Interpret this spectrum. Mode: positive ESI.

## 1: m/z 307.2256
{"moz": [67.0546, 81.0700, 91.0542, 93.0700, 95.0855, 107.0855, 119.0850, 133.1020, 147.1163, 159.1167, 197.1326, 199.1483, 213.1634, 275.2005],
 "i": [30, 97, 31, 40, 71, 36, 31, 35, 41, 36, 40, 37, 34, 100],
 "assignment": ["C5H7+", "C6H9+", "C7H7+", "C7H9+", "C7H11+", "C8H11+", "C9H11+ (C10H20O3 lost)", "C10H13+ (C9H18O3 lost)", "C11H15+ (C8H16O3 lost)", "C12H15+ (C7H16O3 lost)", "", "", "C16H21+ (C3H10O3 lost)", "C18H27O2+ (CH4O lost)"]}
Which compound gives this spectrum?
Composition C19H31O3+; not identified further. Confidence 0.99. Retention time: 5.5 min.
Candidates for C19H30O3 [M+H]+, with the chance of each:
- 0.07 COC1CC2C(CCC3C2CCC2(C)C(=O)CCC32)CC1O
- 0.06 Oxandrolone, CC12COC(=O)CC1CCC1C2CCC2(C)C1CCC2(C)O
- 0.03 CC12CC(O)C3C(CCC4CC(O)CCC43C)C1CCC2=O
- 0.84 something else

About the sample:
Organism or sample type: Mus musculus
MS platform: Q Exactive
Run details: method: C18 reverse phase, positive mode, Q Exactive; social defeat: SHC; strain: C57BL/6N; treatment: heat-killed Mycobacterium vaccae immunization (vs vehicle); latitude and longitude as deposited: 40.10 N, 107.25 W; material: feces; setting: normal light:dark cycle; time: day 48
Study: ONR Primary - Stool
